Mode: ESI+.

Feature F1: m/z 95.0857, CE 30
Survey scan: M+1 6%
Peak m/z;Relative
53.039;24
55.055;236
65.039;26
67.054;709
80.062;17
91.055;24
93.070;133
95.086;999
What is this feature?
The ion is C7H11+. Confidence 1.00. tR 206 s.
Peak assignments: m/z 55.055 C4H7+ (loss of C3H4); m/z 67.054 C5H7+ (loss of C2H4); m/z 95.086 C7H11+ precursor

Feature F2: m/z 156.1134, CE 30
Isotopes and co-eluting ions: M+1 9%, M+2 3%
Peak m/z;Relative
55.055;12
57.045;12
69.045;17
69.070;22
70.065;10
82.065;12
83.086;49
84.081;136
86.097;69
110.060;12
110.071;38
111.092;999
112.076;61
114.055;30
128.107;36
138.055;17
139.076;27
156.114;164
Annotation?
Ion C7H14N3O+, likely [M+H]+ of C7H13N3O; structure open. Confidence 0.72. tR 209 s.
Peak assignments: m/z 83.086 C6H11+ (loss of CH3N3O); m/z 84.081 C5H10N+ (loss of C2H4N2O); m/z 86.097 C5H12N+ (loss of C2H2N2O); m/z 111.092 C6H11N2+ (loss of CH3NO); m/z 112.076 C6H10NO+ (loss of CH4N2); m/z 156.114 C7H14N3O+ precursor

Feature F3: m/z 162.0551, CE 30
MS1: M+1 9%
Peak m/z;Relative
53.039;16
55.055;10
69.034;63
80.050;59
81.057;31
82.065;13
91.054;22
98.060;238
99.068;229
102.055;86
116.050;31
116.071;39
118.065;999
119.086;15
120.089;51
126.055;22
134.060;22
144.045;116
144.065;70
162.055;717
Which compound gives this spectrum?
The ion is C9H8NO2+. Confidence 1.00. tR 210 s.
Peak assignments: m/z 69.034 C4H5O+ (loss of C5H3NO); m/z 80.050 C5H6N+ (loss of C4H2O2); m/z 118.065 C8H8N+ (loss of CO2); m/z 144.045 C9H6NO+ (loss of H2O); m/z 162.055 C9H8NO2+ precursor

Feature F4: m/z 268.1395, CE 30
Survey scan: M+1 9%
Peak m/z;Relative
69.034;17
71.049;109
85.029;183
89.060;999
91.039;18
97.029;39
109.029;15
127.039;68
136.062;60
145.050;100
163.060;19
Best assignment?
Ion C10H22NO7+, likely [M+NH4]+ of C10H18O7; structure open. Confidence 0.99. tR 211 s.
Structure candidates for C10H18O7 [M+NH4]+, most likely first: 5% CC(=O)CCOC1OC(CO)C(O)C(O)C1O (in silico); 4% 3,4-epoxybutyl-alpha-glucopyranoside, OCC1OC(OCCC2CO2)C(O)C(O)C1O; 3% CC(=O)C(C)OC1OC(CO)C(O)C(O)C1O (in silico); 88% none of these
Peak assignments: m/z 71.049 C4H7O+ (loss of C6H15NO6); m/z 85.029 C4H5O2+ (loss of C6H17NO5); m/z 89.060 C4H9O2+ (loss of C6H13NO5); m/z 127.039 C6H7O3+ (loss of C4H15NO4); m/z 145.050 C6H9O4+ (loss of C4H13NO3)

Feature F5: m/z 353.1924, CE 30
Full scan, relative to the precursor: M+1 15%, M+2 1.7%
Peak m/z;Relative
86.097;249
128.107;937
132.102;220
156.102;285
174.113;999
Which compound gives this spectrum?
The ion is C14H29N2O8+. Confidence 1.00. tR 211 s.
Peak assignments: m/z 86.097 C5H12N+; m/z 128.107 C7H14NO+; m/z 132.102 C6H14NO2+; m/z 156.102 C8H14NO2+ (loss of C6H15NO6); m/z 174.113 C8H16NO3+ (loss of C6H13NO5)

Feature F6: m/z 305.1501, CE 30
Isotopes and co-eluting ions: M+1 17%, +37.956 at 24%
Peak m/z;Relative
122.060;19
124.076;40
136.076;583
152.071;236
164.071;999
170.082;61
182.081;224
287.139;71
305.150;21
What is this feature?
The ion is C16H21N2O4+. Confidence 1.00. tR 213 s.
Peak assignments: m/z 124.076 C7H10NO+ (loss of C9H11NO3); m/z 136.076 C8H10NO+ (loss of C8H11NO3); m/z 152.071 C8H10NO2+ (loss of C8H11NO2); m/z 164.071 C9H10NO2+ (loss of C7H11NO2); m/z 170.082 C8H12NO3+ (loss of C8H9NO); m/z 182.081 C9H12NO3+ (loss of C7H9NO); m/z 287.139 C16H19N2O3+ (loss of H2O); m/z 305.150 C16H21N2O4+ precursor

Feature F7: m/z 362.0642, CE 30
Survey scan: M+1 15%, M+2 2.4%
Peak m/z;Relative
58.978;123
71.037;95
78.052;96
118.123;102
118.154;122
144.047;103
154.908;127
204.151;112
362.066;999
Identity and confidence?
Unknown. tR 214 s.

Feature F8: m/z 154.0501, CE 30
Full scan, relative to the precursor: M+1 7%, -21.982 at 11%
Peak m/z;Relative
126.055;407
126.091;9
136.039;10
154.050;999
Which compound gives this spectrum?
Ion C7H8NO3+, likely [M+H]+ of C7H7NO3; structure open. Likely class: Pyridines and derivatives. Confidence 0.99. tR 216 s.
Peak assignments: m/z 126.055 C6H8NO2+ (loss of CO); m/z 154.050 C7H8NO3+ precursor

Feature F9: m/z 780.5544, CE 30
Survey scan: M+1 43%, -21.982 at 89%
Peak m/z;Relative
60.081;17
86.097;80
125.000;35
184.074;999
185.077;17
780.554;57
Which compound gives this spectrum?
[M+H]+ of PC 36:5, C44H78NO8P (rule-based lipid annotation). tR 219 s.
Peak assignments: m/z 86.097 C5H12N+; m/z 184.074 C5H15NO4P+; m/z 780.554 C44H79NO8P+ precursor

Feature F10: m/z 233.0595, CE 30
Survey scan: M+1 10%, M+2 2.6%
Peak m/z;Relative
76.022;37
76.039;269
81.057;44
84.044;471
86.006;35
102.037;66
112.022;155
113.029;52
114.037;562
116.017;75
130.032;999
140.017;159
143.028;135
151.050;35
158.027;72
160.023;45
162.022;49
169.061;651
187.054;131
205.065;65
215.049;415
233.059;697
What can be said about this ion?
The ion is C8H13N2O4S+. Confidence 0.99. tR 228 s.
Peak assignments: m/z 76.039 C2H6NO2+ (loss of C6H7NO2S); m/z 84.044 C4H6NO+ (loss of C4H7NO3S); m/z 102.037 C4H8NS+ (loss of C4H5NO4); m/z 112.022 C5H6NS+ (loss of C3H7NO4); m/z 114.037 C5H8NS+ (loss of C3H5NO4); m/z 116.017 C4H6NOS+ (loss of C4H7NO3); m/z 130.032 C5H8NOS+ (loss of C3H5NO3); m/z 140.017 C6H6NOS+ (loss of C2H7NO3); m/z 143.028 C5H7N2OS+ (loss of C3H6O3); m/z 158.027 C6H8NO2S+ (loss of C2H5NO2); m/z 162.022 C5H8NO3S+ (loss of C3H5NO); m/z 169.061 C7H9N2O3+ (loss of CH4OS); m/z 187.054 C7H11N2O2S+ (loss of CH2O2); m/z 205.065 C7H13N2O3S+ (loss of CO); m/z 215.049 C8H11N2O3S+ (loss of H2O); m/z 233.059 C8H13N2O4S+ precursor

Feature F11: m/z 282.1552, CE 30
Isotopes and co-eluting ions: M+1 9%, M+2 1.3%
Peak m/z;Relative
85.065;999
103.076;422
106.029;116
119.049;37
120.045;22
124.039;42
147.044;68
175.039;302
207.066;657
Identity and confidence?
Ion C11H24NO7+, likely [M+NH4]+ of C11H20O7; structure open. Confidence 0.99. tR 231 s.
Peak assignments: m/z 85.065 C5H9O+ (loss of C6H15NO6); m/z 103.076 C5H11O2+ (loss of C6H13NO5); m/z 147.044 C9H7O2+ (loss of C2H17NO5)

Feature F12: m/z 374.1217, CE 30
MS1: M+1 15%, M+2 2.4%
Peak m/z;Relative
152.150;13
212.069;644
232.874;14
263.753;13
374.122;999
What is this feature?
Ion C14H25KNO8+, likely [M+K]+ of C14H25NO8; structure open. Another ion of the same compound would help confirm this. Confidence 0.92. tR 232 s.
Peak assignments: m/z 212.069 C8H15KNO3+ (loss of C6H10O5); m/z 374.122 C14H25KNO8+ precursor

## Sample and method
Source: Arabidopsis thaliana
Mass spectrometer: Thermo Q Exactive HF hybrid Orbitrap
Method: HILIC amide, positive mode
Material: plant tissue
Study: Arabidopsis Nit1 knockout metabolomics
